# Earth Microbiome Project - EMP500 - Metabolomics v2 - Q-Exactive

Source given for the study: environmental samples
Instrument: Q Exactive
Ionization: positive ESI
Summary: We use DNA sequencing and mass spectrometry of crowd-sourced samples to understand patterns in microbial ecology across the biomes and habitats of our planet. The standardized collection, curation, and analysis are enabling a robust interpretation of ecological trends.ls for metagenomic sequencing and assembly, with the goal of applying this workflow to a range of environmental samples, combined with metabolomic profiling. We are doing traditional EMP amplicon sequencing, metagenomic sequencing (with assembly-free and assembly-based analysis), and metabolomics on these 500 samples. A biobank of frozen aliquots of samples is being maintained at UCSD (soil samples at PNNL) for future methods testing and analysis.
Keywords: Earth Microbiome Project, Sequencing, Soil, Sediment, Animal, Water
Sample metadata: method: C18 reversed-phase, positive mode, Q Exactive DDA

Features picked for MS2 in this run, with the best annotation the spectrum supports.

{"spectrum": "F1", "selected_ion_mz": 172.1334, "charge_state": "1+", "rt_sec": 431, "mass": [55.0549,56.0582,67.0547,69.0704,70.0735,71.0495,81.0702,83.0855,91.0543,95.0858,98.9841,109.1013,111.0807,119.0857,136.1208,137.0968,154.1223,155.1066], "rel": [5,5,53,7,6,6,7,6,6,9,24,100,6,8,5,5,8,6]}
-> Composition C9H18NO2+; not identified further.
Peak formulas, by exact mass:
55.0549 C4H7+
67.0547 C5H7+
69.0704 C5H9+
71.0495 C4H7O+
81.0702 C6H9+
83.0855 C6H11+
91.0543 C7H7+
95.0858 C7H11+
109.1013 C8H13+
111.0807 C7H11O+
119.0857 C9H11+
137.0968 C9H13O+
154.1223 C9H16NO+
155.1066 C9H15O2+

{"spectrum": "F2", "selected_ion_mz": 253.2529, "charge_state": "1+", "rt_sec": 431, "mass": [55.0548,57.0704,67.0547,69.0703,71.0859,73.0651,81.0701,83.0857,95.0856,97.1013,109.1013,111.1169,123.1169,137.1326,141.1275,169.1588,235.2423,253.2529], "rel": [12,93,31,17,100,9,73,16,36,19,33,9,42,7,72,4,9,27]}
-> Composition C17H33O+; not identified further. Class: Fatty Acyls.
Peak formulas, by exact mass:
55.0548 C4H7+
57.0704 C4H9+
67.0547 C5H7+
69.0703 C5H9+
71.0859 C5H11+
73.0651 C4H9O+
81.0701 C6H9+
83.0857 C6H11+
95.0856 C7H11+
97.1013 C7H13+
109.1013 C8H13+
111.1169 C8H15+
123.1169 C9H15+
137.1326 C10H17+
141.1275 C9H17O+
169.1588 C11H21O+
235.2423 C17H31+
253.2529 C17H33O+ precursor

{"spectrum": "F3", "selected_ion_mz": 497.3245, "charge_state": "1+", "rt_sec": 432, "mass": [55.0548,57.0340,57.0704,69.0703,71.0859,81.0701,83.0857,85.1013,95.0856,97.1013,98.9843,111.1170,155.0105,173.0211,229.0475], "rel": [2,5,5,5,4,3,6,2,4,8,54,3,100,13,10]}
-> Lipid LPG O-18:1 (C24H49O8P, [M+H]+); chains and positions are not fixed.
Peak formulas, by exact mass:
57.0340 C3H5O+
57.0704 C4H9+
69.0703 C5H9+
71.0859 C5H11+
83.0857 C6H11+
97.1013 C7H13+
98.9843 H4O4P+
155.0105 C3H8O5P+
173.0211 C3H10O6P+
229.0475 C6H14O7P+

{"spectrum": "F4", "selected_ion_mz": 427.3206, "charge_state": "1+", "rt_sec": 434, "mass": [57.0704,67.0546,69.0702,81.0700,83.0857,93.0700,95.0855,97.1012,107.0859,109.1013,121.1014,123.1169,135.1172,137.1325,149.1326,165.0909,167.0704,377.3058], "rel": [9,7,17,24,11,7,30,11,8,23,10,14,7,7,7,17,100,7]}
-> Composition C28H43O3+; not identified further.
Peak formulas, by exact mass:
57.0704 C4H9+
67.0546 C5H7+
69.0702 C5H9+
81.0700 C6H9+
83.0857 C6H11+
93.0700 C7H9+
95.0855 C7H11+
97.1012 C7H13+
107.0859 C8H11+
109.1013 C8H13+
123.1169 C9H15+
137.1325 C10H17+
149.1326 C11H17+
165.0909 C10H13O2+
167.0704 C9H11O3+
377.3058 C24H41O3+

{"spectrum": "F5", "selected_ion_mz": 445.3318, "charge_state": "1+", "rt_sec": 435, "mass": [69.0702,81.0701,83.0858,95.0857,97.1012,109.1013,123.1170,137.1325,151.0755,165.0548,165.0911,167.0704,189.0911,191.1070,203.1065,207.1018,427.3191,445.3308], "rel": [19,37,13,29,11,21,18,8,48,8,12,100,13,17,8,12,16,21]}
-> Composition C28H45O4+; not identified further.
Peak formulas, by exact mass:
69.0702 C5H9+
81.0701 C6H9+
83.0858 C6H11+
95.0857 C7H11+
97.1012 C7H13+
109.1013 C8H13+
123.1170 C9H15+
137.1325 C10H17+
151.0755 C9H11O2+
165.0548 C9H9O3+
165.0911 C10H13O2+
167.0704 C9H11O3+
189.0911 C12H13O2+
191.1070 C12H15O2+
203.1065 C13H15O2+
207.1018 C12H15O3+
445.3308 C28H45O4+ precursor

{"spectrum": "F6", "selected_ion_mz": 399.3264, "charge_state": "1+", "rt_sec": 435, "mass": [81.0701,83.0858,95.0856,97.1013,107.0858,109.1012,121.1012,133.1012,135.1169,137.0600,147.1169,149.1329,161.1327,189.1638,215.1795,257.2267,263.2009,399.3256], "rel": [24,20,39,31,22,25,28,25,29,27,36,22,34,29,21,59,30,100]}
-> C27H43O2+; most likely C27H46O4 as [M+H-2H2O]+. No structure assigned.
Possible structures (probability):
3beta,7beta-Dihydroxy-5beta-cholestan-26-oic acid, CC(CCCC(C)C1CCC2C3C(O)CC4CC(O)CCC4(C)C3CCC12C)C(=O)O as [M+H-2H2O]+ 0.21
3-hydroxy-5-cholestenoic acid, CC(CCCC(C)C1CCC2C3CC=C4CC(O)CCC4(C)C3CCC12C)C(=O)O as [M+H-H2O]+ 0.20
other 0.59
Peak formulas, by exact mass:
81.0701 C6H9+
83.0858 C6H11+
95.0856 C7H11+
97.1013 C7H13+
107.0858 C8H11+
109.1012 C8H13+
137.0600 C8H9O2+
147.1169 C11H15+
149.1329 C11H17+
161.1327 C12H17+
189.1638 C14H21+
215.1795 C16H23+
257.2267 C19H29+
263.2009 C17H27O2+
399.3256 C27H43O2+ precursor

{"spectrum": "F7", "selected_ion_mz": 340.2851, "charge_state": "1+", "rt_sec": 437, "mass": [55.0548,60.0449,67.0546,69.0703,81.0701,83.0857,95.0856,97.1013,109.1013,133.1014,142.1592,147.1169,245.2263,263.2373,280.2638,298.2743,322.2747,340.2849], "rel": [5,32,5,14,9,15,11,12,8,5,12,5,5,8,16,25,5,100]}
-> Composition C20H38NO3+; not identified further.
Peak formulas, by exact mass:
55.0548 C4H7+
60.0449 C2H6NO+
67.0546 C5H7+
69.0703 C5H9+
81.0701 C6H9+
83.0857 C6H11+
95.0856 C7H11+
97.1013 C7H13+
109.1013 C8H13+
142.1592 C9H20N+
147.1169 C11H15+
245.2263 C18H29+
263.2373 C18H31O+
280.2638 C18H34NO+
298.2743 C18H36NO2+
322.2747 C20H36NO2+
340.2849 C20H38NO3+ precursor

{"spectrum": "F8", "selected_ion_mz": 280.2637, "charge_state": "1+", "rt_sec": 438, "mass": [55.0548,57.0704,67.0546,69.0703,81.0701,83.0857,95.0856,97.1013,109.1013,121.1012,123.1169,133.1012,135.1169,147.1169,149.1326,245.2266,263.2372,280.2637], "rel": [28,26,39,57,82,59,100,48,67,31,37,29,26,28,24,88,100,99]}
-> Composition C18H34NO+; not identified further.
Peak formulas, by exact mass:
55.0548 C4H7+
57.0704 C4H9+
67.0546 C5H7+
69.0703 C5H9+
81.0701 C6H9+
83.0857 C6H11+
95.0856 C7H11+
97.1013 C7H13+
109.1013 C8H13+
123.1169 C9H15+
147.1169 C11H15+
149.1326 C11H17+
245.2266 C18H29+
263.2372 C18H31O+
280.2637 C18H34NO+ precursor

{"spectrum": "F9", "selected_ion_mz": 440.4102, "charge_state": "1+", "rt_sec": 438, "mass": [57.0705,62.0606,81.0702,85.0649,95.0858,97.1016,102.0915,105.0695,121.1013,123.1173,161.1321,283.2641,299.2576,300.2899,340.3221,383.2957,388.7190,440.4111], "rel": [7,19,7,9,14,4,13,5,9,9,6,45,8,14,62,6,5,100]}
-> C27H54NO3+; most likely C27H53NO3 as [M+H]+. No structure assigned.
Possible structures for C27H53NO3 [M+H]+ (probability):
CCCCCCCCCCCCCCCC(=O)OCCN1C(C)(C)CC(O)CC1(C)C (in silico) 0.20
other 0.80
Peak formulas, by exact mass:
57.0705 C4H9+
62.0606 C2H8NO+
81.0702 C6H9+
85.0649 C5H9O+
95.0858 C7H11+
97.1016 C7H13+
102.0915 C5H12NO+
105.0695 C8H9+
123.1173 C9H15+
161.1321 C12H17+
283.2641 C18H35O2+
299.2576 C18H35O3+
300.2899 C18H38NO2+
340.3221 C21H42NO2+
440.4111 C27H54NO3+ precursor

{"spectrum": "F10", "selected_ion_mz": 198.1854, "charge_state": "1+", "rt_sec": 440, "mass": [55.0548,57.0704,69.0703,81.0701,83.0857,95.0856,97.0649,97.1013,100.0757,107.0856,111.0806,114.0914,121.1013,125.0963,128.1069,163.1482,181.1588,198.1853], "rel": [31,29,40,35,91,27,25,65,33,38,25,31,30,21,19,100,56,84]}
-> Composition C12H24NO+; not identified further.
Peak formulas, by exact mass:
55.0548 C4H7+
57.0704 C4H9+
69.0703 C5H9+
81.0701 C6H9+
83.0857 C6H11+
95.0856 C7H11+
97.0649 C6H9O+
97.1013 C7H13+
100.0757 C5H10NO+
107.0856 C8H11+
111.0806 C7H11O+
114.0914 C6H12NO+
125.0963 C8H13O+
128.1069 C7H14NO+
163.1482 C12H19+
181.1588 C12H21O+
198.1853 C12H24NO+ precursor

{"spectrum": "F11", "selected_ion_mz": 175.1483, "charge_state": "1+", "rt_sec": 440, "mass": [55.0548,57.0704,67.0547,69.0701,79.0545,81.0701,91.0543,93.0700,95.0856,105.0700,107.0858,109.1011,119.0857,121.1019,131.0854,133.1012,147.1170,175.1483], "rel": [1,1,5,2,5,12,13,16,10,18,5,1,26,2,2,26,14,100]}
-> Composition C13H19+; not identified further.
Peak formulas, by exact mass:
55.0548 C4H7+
57.0704 C4H9+
67.0547 C5H7+
69.0701 C5H9+
79.0545 C6H7+
81.0701 C6H9+
91.0543 C7H7+
93.0700 C7H9+
95.0856 C7H11+
105.0700 C8H9+
107.0858 C8H11+
109.1011 C8H13+
119.0857 C9H11+
131.0854 C10H11+
147.1170 C11H15+
175.1483 C13H19+ precursor

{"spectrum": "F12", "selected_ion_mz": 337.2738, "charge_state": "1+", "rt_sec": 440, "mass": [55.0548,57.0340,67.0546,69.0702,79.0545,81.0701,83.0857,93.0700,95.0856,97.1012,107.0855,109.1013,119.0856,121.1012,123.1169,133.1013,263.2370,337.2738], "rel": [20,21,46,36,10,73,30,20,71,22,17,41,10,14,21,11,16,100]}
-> Composition C21H37O3+; not identified further.
Peak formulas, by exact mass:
55.0548 C4H7+
57.0340 C3H5O+
67.0546 C5H7+
69.0702 C5H9+
79.0545 C6H7+
81.0701 C6H9+
83.0857 C6H11+
93.0700 C7H9+
95.0856 C7H11+
97.1012 C7H13+
107.0855 C8H11+
109.1013 C8H13+
119.0856 C9H11+
123.1169 C9H15+
263.2370 C18H31O+
337.2738 C21H37O3+ precursor

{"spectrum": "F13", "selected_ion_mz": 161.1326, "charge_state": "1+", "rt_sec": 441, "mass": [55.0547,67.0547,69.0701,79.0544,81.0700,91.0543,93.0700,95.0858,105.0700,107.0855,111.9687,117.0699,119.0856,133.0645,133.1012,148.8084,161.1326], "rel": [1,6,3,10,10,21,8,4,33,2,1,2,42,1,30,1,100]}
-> Composition C12H17+; not identified further.
Peak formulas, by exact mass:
67.0547 C5H7+
69.0701 C5H9+
79.0544 C6H7+
81.0700 C6H9+
91.0543 C7H7+
93.0700 C7H9+
95.0858 C7H11+
105.0700 C8H9+
117.0699 C9H9+
119.0856 C9H11+
161.1326 C12H17+ precursor

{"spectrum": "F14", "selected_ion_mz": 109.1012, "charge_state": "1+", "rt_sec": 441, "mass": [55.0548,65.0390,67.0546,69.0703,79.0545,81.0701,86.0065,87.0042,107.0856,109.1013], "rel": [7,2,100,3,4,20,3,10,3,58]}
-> Composition C8H13+; not identified further. Possibly formed in the source.
Peak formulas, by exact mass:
55.0548 C4H7+
67.0546 C5H7+
79.0545 C6H7+
81.0701 C6H9+
109.1013 C8H13+ precursor

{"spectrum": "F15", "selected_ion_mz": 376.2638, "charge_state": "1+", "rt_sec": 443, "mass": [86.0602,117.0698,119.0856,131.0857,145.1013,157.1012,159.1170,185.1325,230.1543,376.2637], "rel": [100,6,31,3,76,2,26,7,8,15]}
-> Ion formula probably C26H34NO+.
Peak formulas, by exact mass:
86.0602 C4H8NO+
117.0698 C9H9+
119.0856 C9H11+
145.1013 C11H13+
159.1170 C12H15+
185.1325 C14H17+
230.1543 C15H20NO+
376.2637 C26H34NO+ precursor

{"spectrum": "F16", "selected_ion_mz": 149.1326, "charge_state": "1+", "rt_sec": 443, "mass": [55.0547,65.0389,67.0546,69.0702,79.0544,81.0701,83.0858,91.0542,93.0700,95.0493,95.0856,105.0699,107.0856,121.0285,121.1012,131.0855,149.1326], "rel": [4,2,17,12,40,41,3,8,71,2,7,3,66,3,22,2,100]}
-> Composition C11H17+; not identified further.
Peak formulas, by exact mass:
55.0547 C4H7+
67.0546 C5H7+
69.0702 C5H9+
79.0544 C6H7+
81.0701 C6H9+
83.0858 C6H11+
91.0542 C7H7+
93.0700 C7H9+
95.0856 C7H11+
105.0699 C8H9+
107.0856 C8H11+
149.1326 C11H17+ precursor

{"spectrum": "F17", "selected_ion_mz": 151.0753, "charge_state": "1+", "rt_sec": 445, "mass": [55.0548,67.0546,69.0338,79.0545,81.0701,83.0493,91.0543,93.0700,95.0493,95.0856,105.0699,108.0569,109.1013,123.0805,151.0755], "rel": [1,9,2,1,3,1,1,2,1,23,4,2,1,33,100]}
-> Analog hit: 4-Methylcatechol | Cc1ccc(O)c(O)c1 | [M+H]+ | delta +26.0157 | +C2H2. Formula C9H10O2, [M+H]+. Reads as C2H2 more (two carbons and a double bond). Treat the relationship as a lead only.
Peak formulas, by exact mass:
55.0548 C4H7+
67.0546 C5H7+
69.0338 C4H5O+
79.0545 C6H7+
81.0701 C6H9+
83.0493 C5H7O+
93.0700 C7H9+
95.0493 C6H7O+
95.0856 C7H11+
105.0699 C8H9+
123.0805 C8H11O+
151.0755 C9H11O2+ precursor

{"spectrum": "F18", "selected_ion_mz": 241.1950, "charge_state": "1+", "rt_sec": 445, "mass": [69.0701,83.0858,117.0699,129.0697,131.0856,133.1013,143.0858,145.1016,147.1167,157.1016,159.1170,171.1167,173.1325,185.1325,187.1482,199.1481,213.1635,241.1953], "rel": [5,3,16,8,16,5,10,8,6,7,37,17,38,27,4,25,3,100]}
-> Composition C18H25+; not identified further.
Peak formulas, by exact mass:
69.0701 C5H9+
83.0858 C6H11+
117.0699 C9H9+
129.0697 C10H9+
131.0856 C10H11+
143.0858 C11H11+
145.1016 C11H13+
147.1167 C11H15+
157.1016 C12H13+
159.1170 C12H15+
171.1167 C13H15+
173.1325 C13H17+
185.1325 C14H17+
187.1482 C14H19+
199.1481 C15H19+
213.1635 C16H21+
241.1953 C18H25+ precursor

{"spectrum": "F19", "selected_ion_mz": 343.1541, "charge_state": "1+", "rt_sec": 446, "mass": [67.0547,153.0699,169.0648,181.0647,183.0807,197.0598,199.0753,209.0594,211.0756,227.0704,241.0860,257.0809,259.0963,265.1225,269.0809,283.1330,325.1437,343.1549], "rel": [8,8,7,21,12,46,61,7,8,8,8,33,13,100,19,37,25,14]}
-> Composition C20H23O5+; not identified further.
Peak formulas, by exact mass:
67.0547 C5H7+
153.0699 C12H9+
169.0648 C12H9O+
181.0647 C13H9O+
183.0807 C13H11O+
197.0598 C13H9O2+
199.0753 C13H11O2+
209.0594 C14H9O2+
211.0756 C14H11O2+
227.0704 C14H11O3+
241.0860 C15H13O3+
257.0809 C15H13O4+
259.0963 C15H15O4+
265.1225 C18H17O2+
269.0809 C16H13O4+
283.1330 C18H19O3+
325.1437 C20H21O4+
343.1549 C20H23O5+ precursor

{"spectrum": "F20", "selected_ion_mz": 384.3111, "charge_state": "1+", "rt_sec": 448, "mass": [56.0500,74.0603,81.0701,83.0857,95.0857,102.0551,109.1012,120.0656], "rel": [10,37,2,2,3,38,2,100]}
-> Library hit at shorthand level: FA 18:1 amide of threonine | C22H41NO4 | [M+H]+. Could also be FA 18:1 amide of homoserine.
Peak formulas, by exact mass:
56.0500 C3H6N+
74.0603 C3H8NO+
81.0701 C6H9+
83.0857 C6H11+
95.0857 C7H11+
102.0551 C4H8NO2+
109.1012 C8H13+
120.0656 C4H10NO3+

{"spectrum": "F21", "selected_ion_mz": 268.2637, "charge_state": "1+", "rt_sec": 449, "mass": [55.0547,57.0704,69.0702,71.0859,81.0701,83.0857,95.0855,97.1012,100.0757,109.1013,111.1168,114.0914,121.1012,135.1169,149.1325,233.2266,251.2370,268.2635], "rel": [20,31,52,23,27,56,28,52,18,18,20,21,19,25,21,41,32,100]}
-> Level 3: related to FA 18:1 amide, with -CH2 (-14.0157 Da). Formula C17H33NO, [M+H]+. Suggests one CH2 fewer (demethylated form or lower homolog).
Peak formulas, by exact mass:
55.0547 C4H7+
57.0704 C4H9+
69.0702 C5H9+
71.0859 C5H11+
81.0701 C6H9+
83.0857 C6H11+
95.0855 C7H11+
97.1012 C7H13+
100.0757 C5H10NO+
109.1013 C8H13+
111.1168 C8H15+
114.0914 C6H12NO+
233.2266 C17H29+
251.2370 C17H31O+
268.2635 C17H34NO+ precursor

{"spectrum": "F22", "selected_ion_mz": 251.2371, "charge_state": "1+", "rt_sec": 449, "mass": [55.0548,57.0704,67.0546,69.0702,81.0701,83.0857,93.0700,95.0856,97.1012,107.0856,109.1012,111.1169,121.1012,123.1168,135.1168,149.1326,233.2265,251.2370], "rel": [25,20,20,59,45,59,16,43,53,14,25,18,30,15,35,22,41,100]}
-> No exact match. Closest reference: FA 16:1 ([M+H-H2O]+ 237.2213), shifted by +14.0157 (+CH2). That gives C17H31O+. Probably one more CH2 (methylated form or homolog); the site is not known. Possibly an in-source product of F21.
Peak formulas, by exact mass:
55.0548 C4H7+
57.0704 C4H9+
67.0546 C5H7+
69.0702 C5H9+
81.0701 C6H9+
83.0857 C6H11+
93.0700 C7H9+
95.0856 C7H11+
97.1012 C7H13+
107.0856 C8H11+
109.1012 C8H13+
111.1169 C8H15+
123.1168 C9H15+
149.1326 C11H17+
233.2265 C17H29+
251.2370 C17H31O+ precursor

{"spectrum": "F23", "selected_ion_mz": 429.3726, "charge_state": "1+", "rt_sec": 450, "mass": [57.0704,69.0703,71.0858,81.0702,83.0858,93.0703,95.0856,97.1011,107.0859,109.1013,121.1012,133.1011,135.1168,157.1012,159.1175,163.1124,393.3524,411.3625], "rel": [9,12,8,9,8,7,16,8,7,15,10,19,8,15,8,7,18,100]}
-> C29H49O2+; most likely C29H48O2 as [M+H]+. No structure assigned. Class: Steroids and steroid derivatives.
Possible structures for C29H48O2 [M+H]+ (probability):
6alpha-hydroxystigmast-4-en-3-one, CCC(CCC(C)C1CCC2C3CC(O)C4=CC(=O)CCC4(C)C3CCC12C)C(C)C 0.09
CCC(CCC(C)C1CCC2C3C(=O)C=C4CC(O)CCC4(C)C3CCC12C)C(C)C 0.08
other 0.83
Peak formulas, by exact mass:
57.0704 C4H9+
69.0703 C5H9+
71.0858 C5H11+
81.0702 C6H9+
83.0858 C6H11+
93.0703 C7H9+
95.0856 C7H11+
97.1011 C7H13+
107.0859 C8H11+
109.1013 C8H13+
157.1012 C12H13+
159.1175 C12H15+
163.1124 C11H15O+
393.3524 C29H45+
411.3625 C29H47O+

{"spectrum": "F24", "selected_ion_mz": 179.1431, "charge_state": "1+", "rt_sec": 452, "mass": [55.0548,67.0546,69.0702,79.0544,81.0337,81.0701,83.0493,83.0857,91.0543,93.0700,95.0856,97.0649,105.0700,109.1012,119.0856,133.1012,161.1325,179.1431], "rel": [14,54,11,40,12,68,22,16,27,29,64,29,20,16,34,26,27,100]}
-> Composition C12H19O+; not identified further. Possibly formed in the source.
Peak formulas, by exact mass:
55.0548 C4H7+
67.0546 C5H7+
69.0702 C5H9+
79.0544 C6H7+
81.0337 C5H5O+
81.0701 C6H9+
83.0493 C5H7O+
83.0857 C6H11+
91.0543 C7H7+
93.0700 C7H9+
95.0856 C7H11+
97.0649 C6H9O+
105.0700 C8H9+
109.1012 C8H13+
119.0856 C9H11+
161.1325 C12H17+
179.1431 C12H19O+ precursor

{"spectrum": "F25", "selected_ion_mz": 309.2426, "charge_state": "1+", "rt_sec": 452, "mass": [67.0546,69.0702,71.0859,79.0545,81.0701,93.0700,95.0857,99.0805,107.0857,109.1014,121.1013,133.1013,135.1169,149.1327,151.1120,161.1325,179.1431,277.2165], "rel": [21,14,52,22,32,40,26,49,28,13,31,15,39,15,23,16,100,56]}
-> Composition C19H33O3+; not identified further.
Peak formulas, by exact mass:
67.0546 C5H7+
69.0702 C5H9+
71.0859 C5H11+
79.0545 C6H7+
81.0701 C6H9+
93.0700 C7H9+
95.0857 C7H11+
99.0805 C6H11O+
107.0857 C8H11+
109.1014 C8H13+
149.1327 C11H17+
151.1120 C10H15O+
161.1325 C12H17+
179.1431 C12H19O+
277.2165 C18H29O2+

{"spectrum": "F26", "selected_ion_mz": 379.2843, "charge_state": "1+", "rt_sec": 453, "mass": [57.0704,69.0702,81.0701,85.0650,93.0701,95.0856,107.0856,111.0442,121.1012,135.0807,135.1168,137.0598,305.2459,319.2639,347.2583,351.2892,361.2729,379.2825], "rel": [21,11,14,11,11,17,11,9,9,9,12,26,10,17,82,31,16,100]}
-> Composition C23H39O4+; not identified further.
Peak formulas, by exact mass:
57.0704 C4H9+
69.0702 C5H9+
81.0701 C6H9+
85.0650 C5H9O+
93.0701 C7H9+
95.0856 C7H11+
107.0856 C8H11+
111.0442 C6H7O2+
135.0807 C9H11O+
137.0598 C8H9O2+
319.2639 C21H35O2+
347.2583 C22H35O3+
351.2892 C22H39O3+
361.2729 C23H37O3+
379.2825 C23H39O4+ precursor

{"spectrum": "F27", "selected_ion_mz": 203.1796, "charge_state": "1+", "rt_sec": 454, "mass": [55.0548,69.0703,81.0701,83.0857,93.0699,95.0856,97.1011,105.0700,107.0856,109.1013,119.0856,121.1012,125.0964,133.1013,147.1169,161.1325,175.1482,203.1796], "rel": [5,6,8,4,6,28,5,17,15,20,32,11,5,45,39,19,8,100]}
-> Composition C15H23+; not identified further.
Peak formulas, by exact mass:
55.0548 C4H7+
69.0703 C5H9+
81.0701 C6H9+
83.0857 C6H11+
93.0699 C7H9+
95.0856 C7H11+
97.1011 C7H13+
105.0700 C8H9+
107.0856 C8H11+
109.1013 C8H13+
119.0856 C9H11+
147.1169 C11H15+
161.1325 C12H17+
175.1482 C13H19+
203.1796 C15H23+ precursor

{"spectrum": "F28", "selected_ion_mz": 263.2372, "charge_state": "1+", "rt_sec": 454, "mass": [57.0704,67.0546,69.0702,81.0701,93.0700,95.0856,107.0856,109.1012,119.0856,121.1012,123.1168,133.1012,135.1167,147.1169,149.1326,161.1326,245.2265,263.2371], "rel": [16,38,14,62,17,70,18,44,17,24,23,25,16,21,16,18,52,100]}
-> Composition C18H31O+; not identified further.
Peak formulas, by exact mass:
57.0704 C4H9+
67.0546 C5H7+
69.0702 C5H9+
81.0701 C6H9+
93.0700 C7H9+
95.0856 C7H11+
107.0856 C8H11+
109.1012 C8H13+
119.0856 C9H11+
123.1168 C9H15+
147.1169 C11H15+
149.1326 C11H17+
161.1326 C12H17+
245.2265 C18H29+
263.2371 C18H31O+ precursor

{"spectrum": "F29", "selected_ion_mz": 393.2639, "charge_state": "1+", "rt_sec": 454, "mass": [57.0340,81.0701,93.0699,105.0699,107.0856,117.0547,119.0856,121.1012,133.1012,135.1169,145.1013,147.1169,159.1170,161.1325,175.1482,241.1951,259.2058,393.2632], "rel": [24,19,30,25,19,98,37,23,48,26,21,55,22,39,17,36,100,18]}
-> Composition C23H37O5+; not identified further.
Peak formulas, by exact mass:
57.0340 C3H5O+
81.0701 C6H9+
93.0699 C7H9+
105.0699 C8H9+
107.0856 C8H11+
117.0547 C5H9O3+
119.0856 C9H11+
145.1013 C11H13+
147.1169 C11H15+
159.1170 C12H15+
161.1325 C12H17+
175.1482 C13H19+
241.1951 C18H25+
259.2058 C18H27O+
393.2632 C23H37O5+ precursor
